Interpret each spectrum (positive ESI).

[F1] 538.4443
57.0704	11	C4H9+
67.0545	8	C5H7+
69.0702	12	C5H9+
71.0859	6	C5H11+
76.0396	100	C2H6NO2+
81.0700	12	C6H9+
83.0857	14	C6H11+
85.1012	5	C6H13+
95.0855	14	C7H11+
97.1012	12	C7H13+
107.0853	5	C8H11+
109.1010	12	C8H13+
111.1166	7	C8H15+
121.1009	15	C9H13+
123.1165	10	C9H15+
135.1162	15	C10H15+
149.1324	9	C11H17+
205.1943	17	C15H25+
223.2046	27	C15H27O+
252.2313	5	C16H30NO+
298.2363	33	C17H32NO3+
316.2471	4	C17H34NO4+
Call: Ion formula C32H60NO5+; adduct and structure open. Elutes at 22.7 min.

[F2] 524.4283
57.0704	40	C4H9+
67.0545	23	C5H7+
69.0702	28	C5H9+
71.0859	21	C5H11+
74.0969	56	C4H12N+
76.0396	100	C2H6NO2+
81.0701	36	C6H9+
83.0857	31	C6H11+
85.1013	11	C6H13+
95.0856	59	C7H11+
97.1010	9	C7H13+
109.1009	34	C8H13+
111.1164	9	C8H15+
123.1164	36	C9H15+
135.1161	9	C10H15+
137.1321	8	C10H17+
203.1794	20	C15H23+
221.1888	11	C15H25O+
250.2159	9	C16H28NO+
268.2262	10	C16H30NO2+
296.2207	8	C17H30NO3+
383.2789	9	C22H39O5+
Call: Ion formula C31H58NO5+; adduct and structure open. Class: Carboxylic acids and derivatives. Elutes at 22.7 min.

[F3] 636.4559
57.0704	14	C4H9+
67.0547	7	C5H7+
69.0703	8	C5H9+
71.0859	14	C5H11+
81.0702	16	C6H9+
83.0857	17	C6H11+
85.1015	9	C6H13+
95.0856	22	C7H11+
97.1012	20	C7H13+
109.1010	19	C8H13+
111.1166	8	C8H15+
123.1165	14	C9H15+
137.1318	6	C10H17+
145.0600	5
179.1786	3
184.0728	8	C5H15NO4P+
197.1892	3
225.2204	4
240.2303	6
299.2567	3
495.4390	100	C31H59O4+
636.4550	5	precursor
Call: Ion formula C33H67NO8P+; adduct and structure open. Class: Glycerophospholipids. Elutes at 22.7 min.

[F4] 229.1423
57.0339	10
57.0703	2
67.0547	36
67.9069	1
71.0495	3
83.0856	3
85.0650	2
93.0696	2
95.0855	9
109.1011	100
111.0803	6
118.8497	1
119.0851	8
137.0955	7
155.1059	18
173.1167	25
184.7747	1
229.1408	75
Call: No annotation. Elutes at 22.7 min.

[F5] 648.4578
57.0704	15	C4H9+
67.0546	5	C5H7+
69.0703	5	C5H9+
71.0858	9	C5H11+
81.0700	15	C6H9+
83.0857	12	C6H11+
89.0598	4
95.0856	14	C7H11+
97.1013	10	C7H13+
109.1012	10	C8H13+
121.1011	3
123.1164	4
135.1166	5	C10H15+
145.0605	4
184.0725	100	C5H15NO4P+
225.2206	4
408.2544	4
507.4414	65	C32H59O4+
536.3383	5
561.4276	11	C31H62O6P+ (C3H5NO2 lost)
630.4454	4
648.4604	49	precursor
Call: Ion formula C34H67NO8P+; adduct and structure open. Elutes at 22.7 min.

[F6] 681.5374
57.0704	7	C4H9+
60.0448	19	C2H6NO+
69.0704	7	C5H9+
81.0699	8	C6H9+
95.0855	9	C7H11+
97.1011	19	C7H13+
106.0497	61	C3H8NO3+
111.1166	8	C8H15+
115.0863	44	C5H11N2O+
137.1321	8	C10H17+
145.0602	100	C5H9N2O3+
147.0757	10	C5H11N2O3+
163.0710	9	C5H11N2O4+
233.2251	30
251.2361	39	C17H31O+
280.2622	87	C18H34NO+
308.2574	35	C19H34NO2+
326.2659	16
395.2869	37
413.2978	29
496.2661	25
552.3293	21
Call: Likely formula C39H72N2O7 ([M+H]+, ion C39H73N2O7+). Elutes at 22.7 min.
Ranked candidates for C39H72N2O7 [M+H]+: CCCCCCCC=CCCCCCCCC(=O)OC(CCCCCCCC)CCCCCCCC(=O)NCC(=O)NC(CO)C(=O)O (44%); not listed (56%)

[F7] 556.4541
57.0704	3
67.0546	3
69.0703	6	C5H9+
76.0396	100	C2H6NO2+
81.0701	4
83.0858	7	C6H11+
95.0856	3
97.0649	2
97.1012	6	C7H13+
107.0854	3
109.1011	6	C8H13+
111.1165	3
121.1008	12	C9H13+
123.1164	6	C9H15+
135.1162	10	C10H15+
149.1319	6	C11H17+
163.1478	2
205.1941	16	C15H25+
223.2047	13	C15H27O+
252.2303	3
298.2361	28
316.2469	2
Call: Ion formula C32H62NO6+; adduct and structure open. Class: Carboxylic acids and derivatives. Elutes at 22.7 min.

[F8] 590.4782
55.0547	2
57.0703	3
67.0545	2
69.0701	4	C5H9+
71.0858	2
81.0701	6	C6H9+
83.0857	4	C6H11+
95.0856	7	C7H11+
97.1012	3
109.1011	7	C8H13+
123.1162	3
124.0060	25	C2H6NO3S+
180.1373	2
252.2675	2
256.2620	3
334.2394	100	C17H36NO3S+
348.2522	3
352.2500	42	C17H38NO4S+
572.4670	9
590.4709	18
Call: Likely formula C33H67NO5S ([M+H]+, ion C33H68NO5S+). Elutes at 22.7 min.
Ranked candidates for C33H67NO5S [M+H]+: 2-(hexadecanoylamino)-3-hydroxyheptadecane-1-sulfonic acid, CCCCCCCCCCCCCCCC(=O)NC(CS(=O)(=O)O)C(O)CCCCCCCCCCCCCC (13%); CC(C)CCCCCCCCCCCCC(=O)NC(CS(=O)(=O)O)C(O)CCCCCCCCCCCC(C)C (in silico) (3%); not listed (84%)

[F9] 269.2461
55.0547	8	C4H7+
57.0341	7	C3H5O+
57.0704	22	C4H9+
67.0546	8	C5H7+
69.0702	22	C5H9+
71.0859	15	C5H11+
81.0701	40	C6H9+
83.0857	31	C6H11+
85.0650	27	C5H9O+
95.0856	53	C7H11+
97.1012	20	C7H13+
99.0804	14	C6H11O+
109.1011	26	C8H13+
111.1168	8	C8H15+
113.0961	7	C7H13O+
121.1010	21	C9H13+
123.1166	21	C9H15+
135.1165	21	C10H15+
149.1317	28
163.1478	16
233.2263	15	C17H29+ (2 H2O lost)
269.2462	100	precursor
Call: Ion formula C17H33O2+; adduct and structure open. Elutes at 22.7 min.

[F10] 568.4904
57.0705	6	C4H9+
67.0547	4	C5H7+
69.0702	7	C5H9+
71.0859	5	C5H11+
76.0396	100	C2H6NO2+
81.0701	10	C6H9+
83.0857	12	C6H11+
85.1014	4	C6H13+
95.0855	13	C7H11+
97.1013	10	C7H13+
107.0857	4	C8H11+
109.1010	8	C8H13+
111.1169	4	C8H15+
121.1008	10	C9H13+
123.1164	6	C9H15+
135.1164	10	C10H15+
137.1324	4	C10H17+
149.1319	7	C11H17+
233.2251	12	C17H29+
251.2367	9	C17H31O+
280.2621	5	C18H34NO+
326.2676	30	C19H36NO3+
Call: Ion formula C34H66NO5+; adduct and structure open. Elutes at 22.7 min.

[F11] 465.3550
55.0548	8	C4H7+
67.0547	50	C5H7+
69.0703	18	C5H9+
81.0701	27	C6H9+
83.0858	21	C6H11+
93.0699	7	C7H9+
95.0856	22	C7H11+
97.1011	16	C7H13+
107.0856	6	C8H11+
109.1010	100	C8H13+
111.0803	6	C7H11O+
119.0853	6	C9H11+
121.1008	16	C9H13+
123.1164	8	C9H15+
135.1163	15	C10H15+
137.1318	4	C10H17+
149.1318	5	C11H17+
155.1059	11	C9H15O2+
173.1165	19	C9H17O3+
219.2093	6
237.2201	5	C16H29O+
465.3549	15	precursor
Call: Precursor ion composition C28H49O5+; no structure assigned. Elutes at 22.8 min.

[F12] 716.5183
55.0547	7	C4H7+
57.0704	8	C4H9+
67.0547	10	C5H7+
69.0703	22	C5H9+
81.0701	23	C6H9+
83.0858	20	C6H11+
93.0699	6	C7H9+
95.0855	28	C7H11+
97.1013	18	C7H13+
109.1010	18	C8H13+
111.1166	9	C8H15+
121.0279	5	C7H5O2+
121.1007	19	C9H13+
123.1166	11	C9H15+
135.1160	15	C10H15+
137.1322	6	C10H17+
149.1322	9	C11H17+
184.0727	34	C5H15NO4P+
195.0021	6
237.2205	9	C16H29O+
265.2500	10
575.5010	100	C37H67O4+
Call: Ion formula C39H75NO8P+; adduct and structure open. Class: Glycerophospholipids. Elutes at 22.8 min.

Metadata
Source: Polaribacter dokdonensis
Instrument: Q Exactive Plus
Preparation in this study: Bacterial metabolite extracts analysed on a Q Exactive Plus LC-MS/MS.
Run details: material: bacterial metabolite extract; setting: Wadden Sea isolate
Project: microbeMASST submission MPI Bremen
Repository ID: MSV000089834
